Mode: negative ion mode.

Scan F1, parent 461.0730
very strong (above 50% of base peak): 119.0504 [C8H7O-], 164.9831, 285.0407 [C15H9O6- (C6H8O6 lost)]
strong (15-50%): 65.0033 [C4HO-], 136.9882, 139.0040
medium (4-15%): 92.9982, 96.9933 [C4HO3-], 110.0011, 111.0089 [C5H3O3-], 165.9907, 187.0399 [C11H7O3-], 257.0464 [C14H9O5-], 286.0442
weak (below 4%): 108.9934, 113.0246, 120.0540, 120.9933
Annotation: The ion is C21H17O12-. (p = 1.00). CE 27.5.

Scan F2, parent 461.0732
very strong (above 50% of base peak): 285.0408 [C15H9O6- (C6H8O6 lost)]
medium (4-15%): 59.0139 [C2H3O2-], 85.0296 [C4H5O2-], 96.9602, 113.0246 [C5H5O3-], 213.0560 [C13H9O3-], 286.0442, 461.0737 [C21H17O12- (precursor)]
weak (below 4%): 71.0138, 119.0506, 185.0611, 187.0405, 239.0343, 241.0504, 284.0323
Annotation: The ion is C21H17O12-. (p = 1.00). CE 27.5.

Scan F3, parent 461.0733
very strong (above 50% of base peak): 285.0407 [C15H9O6- (C6H8O6 lost)]
medium (4-15%): 111.0089 [C5H3O3-], 113.0246 [C5H5O3-], 119.0505 [C8H7O-], 139.0039, 286.0441, 461.0730 [C21H17O12- (precursor)]
weak (below 4%): 59.0139, 71.0138, 85.0296, 95.0140, 133.0297, 136.9880, 137.0245, 161.0246, 164.9830, 239.0344
Annotation: The ion is C21H17O12-. Class: Flavonoids. (p = 1.00). CE 27.5.

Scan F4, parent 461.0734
very strong (above 50% of base peak): 285.0406 [C15H9O6- (C6H8O6 lost)]
medium (4-15%): 59.0138 [C2H3O2-], 71.0139 [C3H3O2-], 85.0296 [C4H5O2-], 89.0247, 113.0246 [C5H5O3-], 167.1079, 284.0339, 286.0443, 299.0563, 461.0712 [C21H17O12- (precursor)]
weak (below 4%): 99.0092 [C4H3O3-], 119.0503, 187.0401, 213.0555 [C13H9O3-]
Annotation: C21H18O12, [M-H]-: Kaempferol 3-glucuronide or an isomer (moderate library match). O=C(O)C1OC(Oc2c(-c3ccc(O)cc3)oc3cc(O)cc(O)c3c2=O)C(O)C(O)C1O The spectrum does not separate it from Scutellarein-7-glucuronide (O=C(O)C1OC(Oc2cc3oc(-c4ccc(O)cc4)cc(=O)c3c(O)c2O)C(O)C(O)C1O). (Flavonoids). CE 27.5.

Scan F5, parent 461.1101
very strong (above 50% of base peak): 271.0614 [C15H11O5- (C7H10O6 lost)]
strong (15-50%): 243.0664 [C14H11O4-]
medium (4-15%): 111.0089 [C5H3O3-], 124.0167, 139.0038, 152.0118, 225.0560 [C14H9O3-], 253.0506 [C15H9O4-], 272.0648, 285.0408 [C15H9O6- (C7H12O5 lost)]
weak (below 4%): 65.0032, 95.0139, 136.0168, 136.9881, 166.9987, 173.0611, 244.0701
Annotation: C22H21O11-; most likely C22H22O11 as [M-H]-. No structure assigned. Class: Flavonoids. (p = 0.98). CE 27.5.
Structure candidates for C22H22O11 [M-H]-, most likely first: COC(=O)C1OC(Oc2cc3c(c(O)c2O)C(=O)CC(c2ccccc2)O3)C(O)C(O)C1O (in silico) 0.19; COC(=O)C1OC(Oc2cc(O)c3c(c2O)OC(c2ccccc2)CC3=O)C(O)C(O)C1O (in silico) 0.03; something else 0.78

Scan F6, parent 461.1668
very strong (above 50% of base peak): 113.0246 [C5H5O3-], 461.1668 [C20H29O12- (precursor)]
strong (15-50%): 59.0139 [C2H3O2-], 71.0139 [C3H3O2-], 85.0296 [C4H5O2-], 135.0454 [C8H7O2-]
medium (4-15%): 89.0245 [C3H5O3-], 95.0140 [C5H3O2-], 101.0244 [C4H5O3-], 161.0457 [C6H9O5-], 315.1084 [C14H19O8- (C6H10O4 lost)]
weak (below 4%): 57.0346 [C3H5O-], 73.0294 [C3H5O2-], 119.0351 [C4H7O4-], 123.0457 [C7H7O2-], 143.0351 [C6H7O4-], 153.0563 [C8H9O3-], 297.0981 [C14H17O7- (C6H12O5 lost)]
Annotation: Level 2: Verbasoside | C20H30O12 | [M-H]- | CC1OC(OC2C(O)C(CO)OC(OCCc3ccc(O)c(O)c3)C2O)C(O)C(O)C1O A positional isomer or stereoisomer could give the same spectrum. CE 27.5.

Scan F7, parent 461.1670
very strong (above 50% of base peak): 85.0296 [C4H5O2-], 113.0246 [C5H5O3-], 135.0454 [C8H7O2-], 461.1670 [C20H29O12- (precursor)]
strong (15-50%): 59.0139 [C2H3O2-], 71.0139 [C3H3O2-], 89.0246 [C3H5O3-], 95.0140 [C5H3O2-]
medium (4-15%): 57.0345 [C3H5O-], 101.0245 [C4H5O3-], 123.0453 [C7H7O2-], 161.0458 [C6H9O5-], 315.1092 [C14H19O8- (C6H10O4 lost)]
weak (below 4%): 73.0295 [C3H5O2-], 114.0279, 119.0352 [C4H7O4-], 143.0350 [C6H7O4-], 153.0556 [C8H9O3-], 297.0992 [C14H17O7- (C6H12O5 lost)]
Annotation: Verbasoside, C20H30O12, [M-H]-, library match (level 2). SMILES CC1OC(OC2C(O)C(CO)OC(OCCc3ccc(O)c(O)c3)C2O)C(O)C(O)C1O A positional isomer or stereoisomer could give the same spectrum. Compound class: Organic oxygen compounds / Organooxygen compounds. CE 27.5.

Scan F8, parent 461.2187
very strong (above 50% of base peak): 87.0452 [C4H7O2-], 115.0402 [C5H7O3-]
strong (15-50%): 289.1448 [C17H21O4- (C8H12O4 lost)], 461.2185 [C25H33O8- (precursor)]
medium (4-15%): 101.0609 [C5H9O2-], 115.0766 [C6H11O2-], 291.1967 [C18H27O3- (C7H6O5 lost)], 345.1712 [C20H25O5- (C5H8O3 lost)]
weak (below 4%): 71.0502, 85.0296, 109.0660, 113.0608, 217.1592, 219.1392, 285.0414
Annotation: C25H33O8-; most likely C25H34O8 as [M-H]-. No structure assigned. (p = 0.97). CE 27.5.

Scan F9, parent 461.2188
very strong (above 50% of base peak): 87.0452 [C4H7O2-], 115.0402 [C5H7O3-]
strong (15-50%): 289.1448 [C17H21O4- (C8H12O4 lost)], 461.2188 [C25H33O8- (precursor)]
medium (4-15%): 59.0138 [C2H3O2-], 101.0609 [C5H9O2-], 113.0610 [C6H9O2-], 115.0766 [C6H11O2-], 285.0407, 291.1967 [C18H27O3- (C7H6O5 lost)], 345.1708 [C20H25O5- (C5H8O3 lost)]
weak (below 4%): 85.0295, 217.1599, 219.1396
Annotation: C25H33O8-; most likely C25H34O8 as [M-H]-. No structure assigned. (p = 0.97). CE 27.5.

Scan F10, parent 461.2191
very strong (above 50% of base peak): 87.0453 [C4H7O2-], 115.0403 [C5H7O3-]
strong (15-50%): 61.9883, 289.1447 [C17H21O4- (C8H12O4 lost)], 461.2182 [C25H33O8- (precursor)]
medium (4-15%): 85.0296 [C4H5O2-], 96.9603, 101.0610 [C5H9O2-], 113.0612 [C6H9O2-], 115.0765 [C6H11O2-], 135.0454 [C8H7O2-], 285.0409, 291.1977 [C18H27O3- (C7H6O5 lost)], 345.1713 [C20H25O5- (C5H8O3 lost)]
weak (below 4%): 59.0138, 78.9593, 109.0658, 116.0436, 119.0505, 217.1595, 219.1394, 255.1757
Annotation: The ion is C25H33O8-. (p = 0.98). CE 27.5.

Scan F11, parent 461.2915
very strong (above 50% of base peak): 59.0139 [C2H3O2-]
strong (15-50%): 87.0453 [C4H7O2-], 115.0403 [C5H7O3-], 401.2699 [C25H37O4- (C2H4O2 lost)]
medium (4-15%): 99.0453 [C5H7O2-], 285.0416, 289.1446 [C17H21O4- (C10H20O2 lost)], 345.1696, 402.2720, 461.2900 [C27H41O6- (precursor)]
weak (below 4%): 81.0346, 97.0295, 101.0608, 291.1954, 419.2831
Annotation: The ion is C27H41O6-. (p = 0.94). CE 27.5.

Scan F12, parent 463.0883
very strong (above 50% of base peak): 287.0562 [C15H11O6- (C6H8O6 lost)]
strong (15-50%): 113.0246 [C5H5O3-], 119.0504 [C8H7O-], 139.0038, 153.0195 [C7H5O4-], 166.9987, 181.0144 [C8H5O5-]
medium (4-15%): 59.0139 [C2H3O2-], 71.0139 [C3H3O2-], 85.0295 [C4H5O2-], 95.0140 [C5H3O2-], 99.0089 [C4H3O3-], 111.0089 [C5H3O3-], 123.0091, 136.9880, 175.0249 [C6H7O6-], 269.0457 [C15H9O5- (C6H10O7 lost)], 288.0602, 463.0895 [C21H19O12- (precursor)]
weak (below 4%): 83.0138, 193.0144, 259.0615
Annotation: C21H19O12-; most likely C21H20O12 as [M-H]-. No structure assigned. (p = 0.96). CE 27.5.

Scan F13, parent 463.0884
very strong (above 50% of base peak): 287.0562 [C15H11O6- (C6H8O6 lost)]
strong (15-50%): 113.0245 [C5H5O3-], 119.0504 [C8H7O-], 139.0038, 153.0195 [C7H5O4-], 166.9987, 181.0144 [C8H5O5-]
medium (4-15%): 59.0138 [C2H3O2-], 71.0139 [C3H3O2-], 83.0141 [C4H3O2-], 85.0296 [C4H5O2-], 95.0139 [C5H3O2-], 111.0089 [C5H3O3-], 123.0089, 136.9881, 141.0193 [C6H5O4-], 259.0602, 269.0449 [C15H9O5- (C6H10O7 lost)], 288.0590
weak (below 4%): 93.0347, 124.0166, 193.0142
Annotation: C21H19O12-; most likely C21H20O12 as [M-H]-. No structure assigned. (p = 0.99). CE 27.5.

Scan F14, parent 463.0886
very strong (above 50% of base peak): 141.0195 [C6H5O4-]
strong (15-50%): 287.0562 [C15H11O6- (C6H8O6 lost)]
medium (4-15%): 99.0088 [C4H3O3-], 111.0089 [C5H3O3-], 113.0246 [C5H5O3-], 123.0089, 139.0039, 269.0454 [C15H9O5- (C6H10O7 lost)], 463.0881 [C21H19O12- (precursor)]
weak (below 4%): 71.0138, 85.0295, 95.0140, 97.0295, 119.0504, 142.0228, 193.0355, 288.0598
Annotation: C21H19O12-; most likely C21H20O12 as [M-H]-. No structure assigned. (p = 1.00). CE 27.5.
Structure candidates for C21H20O12 [M-H]-, most likely first: O=C1CC(c2ccccc2O)Oc2c(O)c(OC3OC(C(=O)O)C(O)C(O)C3O)cc(O)c21 (in silico) 0.08; O=C1CC(c2ccc(O)cc2)Oc2cc(OC3OC(C(=O)O)C(O)C(O)C3O)c(O)c(O)c21 0.05; something else 0.87

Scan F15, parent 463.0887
very strong (above 50% of base peak): 125.0246 [C6H5O3-], 259.0613 [C14H11O5-], 287.0565 [C15H11O6- (C6H8O6 lost)]
medium (4-15%): 57.0345 [C3H5O-], 59.0139 [C2H3O2-], 65.0033 [C4HO-], 83.0139 [C4H3O2-], 85.0296 [C4H5O2-], 113.0246 [C5H5O3-], 151.0037, 152.0121, 173.0618 [C11H9O2-], 175.0251 [C6H7O6-], 177.0561 [C10H9O3-], 201.0559 [C12H9O3-], 215.0721 [C13H11O3-], 243.0668 [C14H11O4-], 288.0600
weak (below 4%): 71.0139, 107.0142, 180.0071, 199.0770
Annotation: C21H19O12-; most likely C21H20O12 as [M-H]-. No structure assigned. (p = 0.95). CE 27.5.

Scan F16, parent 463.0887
very strong (above 50% of base peak): 287.0564 [C15H11O6- (C6H8O6 lost)], 463.0881 [C21H19O12- (precursor)]
strong (15-50%): 119.0503 [C8H7O-], 139.0039, 141.0195 [C6H5O4-], 153.0195 [C7H5O4-], 166.9988, 181.0143 [C8H5O5-], 317.0514 [C12H13O10- (C9H6O2 lost)]
medium (4-15%): 71.0138 [C3H3O2-], 85.0295 [C4H5O2-], 95.0141 [C5H3O2-], 99.0090 [C4H3O3-], 110.0012, 111.0087 [C5H3O3-], 113.0246 [C5H5O3-], 136.9884, 165.9908, 285.0402 [C15H9O6- (C6H10O6 lost)], 286.0482, 301.0352 [C15H9O7- (C6H10O5 lost)], 301.0719 [C16H13O6- (C5H6O6 lost)]
Annotation: C21H19O12-; most likely C21H20O12 as [M-H]-. No structure assigned. (p = 1.00). CE 27.5.

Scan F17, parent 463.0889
very strong (above 50% of base peak): 287.0564 [C15H11O6- (C6H8O6 lost)]
strong (15-50%): 119.0504 [C8H7O-], 139.0040, 141.0195 [C6H5O4-], 153.0196 [C7H5O4-], 166.9989, 181.0148 [C8H5O5-], 317.0516 [C12H13O10- (C9H6O2 lost)], 463.0872 [C21H19O12- (precursor)]
medium (4-15%): 59.0138 [C2H3O2-], 71.0139 [C3H3O2-], 85.0296 [C4H5O2-], 99.0089 [C4H3O3-], 110.0010, 111.0090 [C5H3O3-], 113.0245 [C5H5O3-], 123.0092, 128.0361, 165.9906, 259.0603, 286.0495, 288.0601
Annotation: C21H19O12-; most likely C21H20O12 as [M-H]-. No structure assigned. (p = 1.00). CE 27.5.

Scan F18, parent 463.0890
very strong (above 50% of base peak): 301.0355 [C15H9O7- (C6H10O5 lost)]
strong (15-50%): 61.9883, 139.0038
medium (4-15%): 111.0089 [C5H3O3-], 135.0453 [C8H7O2-], 166.9987, 302.0388, 463.0878 [C21H19O12- (precursor)]
weak (below 4%): 69.0618, 123.0092, 136.9881, 137.0250, 164.9829, 239.0351, 287.0564
Annotation: The ion is C21H19O12-. (p = 1.00). CE 27.5.

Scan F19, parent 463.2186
very strong (above 50% of base peak): 59.0139 [C2H3O2-]
medium (4-15%): 71.0139 [C3H3O2-], 85.0296 [C4H5O2-], 87.0087 [C3H3O3-], 101.0247 [C4H5O3-], 113.0246 [C5H5O3-], 403.1955, 421.2072 [C19H33O10- (C2H2O lost)]
weak (below 4%): 73.0296, 89.0247, 123.0454, 125.0611, 161.0460, 289.1655
Annotation: C21H35O11-; most likely C21H36O11 as [M-H]-. No structure assigned. Class: Fatty Acyls. (p = 0.95). CE 27.5.

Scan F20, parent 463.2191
very strong (above 50% of base peak): 209.1184 [C12H17O3-]
strong (15-50%): 227.1291 [C12H19O4-]
medium (4-15%): 59.0138 [C2H3O2-], 83.0503 [C5H7O-], 210.1215, 253.0930 [C9H17O8-], 300.0275, 301.0350
weak (below 4%): 71.0139, 89.0245, 101.0246, 141.0195, 163.1129, 165.1284, 287.0557
Annotation: The ion is C21H35O11-. (p = 0.98). CE 27.5.

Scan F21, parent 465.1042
very strong (above 50% of base peak): 109.0296 [C6H5O2-], 167.0352 [C8H7O4-], 303.0513 [C15H11O7- (C6H10O5 lost)]
strong (15-50%): 59.0139 [C2H3O2-], 125.0246 [C6H5O3-], 137.0246 [C7H5O3-], 165.0195 [C8H5O4-], 193.0144 [C9H5O5-], 465.1026 [C21H21O12- (precursor)]
medium (4-15%): 61.9885, 71.0139 [C3H3O2-], 89.0246 [C3H5O3-], 101.0245 [C4H5O3-], 113.0247 [C5H5O3-], 121.0299 [C7H5O2-], 167.1079 [C10H15O2-], 177.0200 [C9H5O4-], 217.0508 [C12H9O4-], 259.0612 [C14H11O5-], 285.0411 [C15H9O6- (C6H12O6 lost)], 304.0551, 405.2126
Annotation: C21H21O12-; most likely C21H22O12 as [M-H]-. No structure assigned. (p = 0.99). CE 27.5.
Structure candidates for C21H22O12 [M-H]-, most likely first: OCC1OC(Oc2cc(O)c3c(c2)OC(c2cc(O)c(O)c(O)c2)C(O)=C3)C(O)C(O)C1O 0.04; O=C(C(=Cc1c(O)cc(O)cc1O)OC1OC(CO)C(O)C(O)C1O)c1ccc(O)c(O)c1 0.04; O=C1C(OC2OC(CO)C(O)C(O)C2O)=C(c2ccc(O)c(O)c2)OC2C=C(O)C=C(O)C12 0.03; something else 0.89

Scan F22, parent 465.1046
very strong (above 50% of base peak): 109.0296 [C6H5O2-], 153.0195 [C7H5O4-]
medium (4-15%): 108.0218 [C6H4O2-•], 152.0117, 289.0620, 465.1034 [C21H21O12- (precursor)]
weak (below 4%): 110.0328, 154.0230, 167.0352, 287.0564, 288.0595, 311.0781
Annotation: C21H21O12-; most likely C21H22O12 as [M-H]-. No structure assigned. (p = 0.95). CE 27.5.
Structure candidates for C21H22O12 [M-H]-, most likely first: COc1cc(C(=O)OCC2OC(Oc3ccc(O)c(C(=O)O)c3)C(O)C(O)C2O)ccc1O 0.30; COc1cc(C(=O)O)ccc1OC1OC(COC(=O)c2cc(O)ccc2O)C(O)C(O)C1O 0.05; something else 0.65

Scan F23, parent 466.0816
very strong (above 50% of base peak): 466.0807 [C20H20NO10S- (precursor)]
strong (15-50%): 79.9575, 109.0300 [C6H5O2-], 119.0504 [C8H7O-], 149.0245 [C8H5O3-], 153.0198 [C7H5O4-], 163.0402 [C9H7O3-], 164.0480 [C9H8O3-•], 179.0715 [C10H11O3-], 190.0272 [C10H6O4-•], 205.0508 [C11H9O4-], 206.0459 [C10H8NO4-]
medium (4-15%): 100.0041 [C3H2NO3-], 108.0218 [C6H4O2-•], 134.0614 [C8H8NO-], 152.0117 [C7H4O4-•], 154.0229, 180.0660 [C9H10NO3-], 214.0179 [C8H8NO4S-], 327.1109 [C18H17NO5-•], 342.1356 [C19H20NO5- (CO5S lost)], 422.0908 [C19H20NO8S- (CO2 lost)]
Annotation: Best formula C20H21NO10S as [M-H]-; not identified further. CE 27.5.

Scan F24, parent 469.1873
very strong (above 50% of base peak): 469.1872 [C26H29O8- (precursor)]
strong (15-50%): 117.0348 [C8H5O-], 134.0376 [C8H6O2-•]
medium (4-15%): 93.0347 [C6H5O-], 119.0505 [C8H7O-], 135.0456 [C8H7O2-], 161.0248 [C9H5O3-], 201.0555 [C12H9O3-], 231.1030 [C14H15O3-], 255.0667 [C15H11O4-], 257.0461 [C14H9O5-], 307.1556 [C17H23O5- (C9H6O3 lost)], 372.1211 [C20H20O7-•], 407.1493 [C24H23O6- (C2H6O2 lost)], 451.1768 [C26H27O7- (H2O lost)]
weak (below 4%): 59.0139 [C2H3O2-], 159.0453 [C10H7O2-], 187.0767 [C12H11O2-], 227.0714 [C14H11O3-], 229.0503 [C13H9O4-], 263.1293 [C15H19O4-], 363.1603 [C23H23O4- (C3H6O4 lost)]
Annotation: The ion is C26H29O8-. (p = 0.99). CE 27.5.

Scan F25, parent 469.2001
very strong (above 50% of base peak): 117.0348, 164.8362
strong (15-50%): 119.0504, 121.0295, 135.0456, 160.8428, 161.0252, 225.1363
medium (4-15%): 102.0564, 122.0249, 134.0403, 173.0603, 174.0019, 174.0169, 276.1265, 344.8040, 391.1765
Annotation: Unassigned. CE 27.5.

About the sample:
Source given for the study: Scutellaria barbata
Mass spectrometer: Q Exactive
Project: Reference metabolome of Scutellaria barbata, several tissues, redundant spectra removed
